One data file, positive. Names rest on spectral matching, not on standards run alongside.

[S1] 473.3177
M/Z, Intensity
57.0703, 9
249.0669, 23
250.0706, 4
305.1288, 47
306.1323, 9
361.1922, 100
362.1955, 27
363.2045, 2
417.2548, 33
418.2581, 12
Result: Ion C29H46O3P+, likely [M+H]+ of C29H45O3P; structure open. Class: Benzene and substituted derivatives. Confidence 0.94. It comes off at 5.9 min.
Candidates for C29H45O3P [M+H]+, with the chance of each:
  CC(C)(C)c1ccc(OP(C)(=O)Oc2ccc(C(C)(C)C)cc2C(C)(C)C)c(C(C)(C)C)c1: 0.25
  bis(2,4-ditert-butylphenyl) methyl phosphite, COP(Oc1ccc(C(C)(C)C)cc1C(C)(C)C)Oc1ccc(C(C)(C)C)cc1C(C)(C)C: 0.14
  Cc1cc(C(C)(C)C)c(OP(O)Oc2ccc(C(C)(C)C)cc2C(C)(C)C)c(C(C)(C)C)c1: 0.11
  none of these: 0.50
Fragment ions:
  57.0703 C4H9+
  249.0669 C13H14O3P+
  305.1288 C17H22O3P+
  361.1922 C21H30O3P+
  417.2548 C25H38O3P+ (loss of C4H8)

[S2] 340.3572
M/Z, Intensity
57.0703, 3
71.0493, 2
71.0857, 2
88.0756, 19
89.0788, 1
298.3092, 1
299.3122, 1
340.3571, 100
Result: Ion C22H46NO+, likely [M+H]+ of C22H45NO; structure open. Confidence 0.99. It comes off at 6.1 min.
Candidates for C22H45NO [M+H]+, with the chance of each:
  N-octadecylbutanamide, CCCCCCCCCCCCCCCCCCNC(=O)CCC: 0.47
  2-methyl-N-octadecylpropanamide, CCCCCCCCCCCCCCCCCCNC(=O)C(C)C: 0.04
  none of these: 0.49
Fragment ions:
  57.0703 C4H9+
  71.0493 C4H7O+
  71.0857 C5H11+
  88.0756 C4H10NO+
  298.3092 C19H40NO+ (loss of C3H6)
  340.3571 precursor

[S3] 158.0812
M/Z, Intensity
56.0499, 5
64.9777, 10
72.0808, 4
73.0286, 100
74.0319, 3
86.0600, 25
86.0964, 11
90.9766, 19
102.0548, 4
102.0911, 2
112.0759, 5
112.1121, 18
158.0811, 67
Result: Ion formula C7H12NO3+; adduct and structure open. Confidence 0.97. It comes off at 6.1 min.
Fragment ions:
  56.0499 C3H6N+
  73.0286 C3H5O2+ (loss of C4H7NO)
  86.0600 C4H8NO+ (loss of C3H4O2)
  86.0964 C5H12N+ (loss of C2O3)
  112.0759 C6H10NO+ (loss of CH2O2)
  158.0811 precursor

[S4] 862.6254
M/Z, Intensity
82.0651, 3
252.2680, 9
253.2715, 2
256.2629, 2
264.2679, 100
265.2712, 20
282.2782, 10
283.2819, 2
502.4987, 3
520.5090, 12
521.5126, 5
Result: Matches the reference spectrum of Hex2Cer 18:1;O2/16:0: C46H87NO13, ion [M+H]+. Double-bond positions are not determined. (dihexosylceramide). It comes off at 6.2 min.
Fragment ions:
  82.0651 C5H8N+
  252.2680 C17H34N+
  256.2629 C16H34NO+
  264.2679 C18H34N+
  282.2782 C18H36NO+
  502.4987 C34H64NO+
  520.5090 C34H66NO2+

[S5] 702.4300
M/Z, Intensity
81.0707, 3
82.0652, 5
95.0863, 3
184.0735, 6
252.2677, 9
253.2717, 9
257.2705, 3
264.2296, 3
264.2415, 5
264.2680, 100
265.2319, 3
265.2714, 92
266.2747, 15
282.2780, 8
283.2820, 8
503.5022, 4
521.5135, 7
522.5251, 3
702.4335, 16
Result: Not annotated. It comes off at 6.3 min.

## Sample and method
Source: Homo sapiens
Acquired on: Q Exactive
Preparation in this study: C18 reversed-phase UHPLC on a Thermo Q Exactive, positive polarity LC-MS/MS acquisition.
Method: C18 RP-UHPLC, positive mode, Q Exactive
Material: blood plasma
Study: ONR HumanStudy
Keywords: Sleep
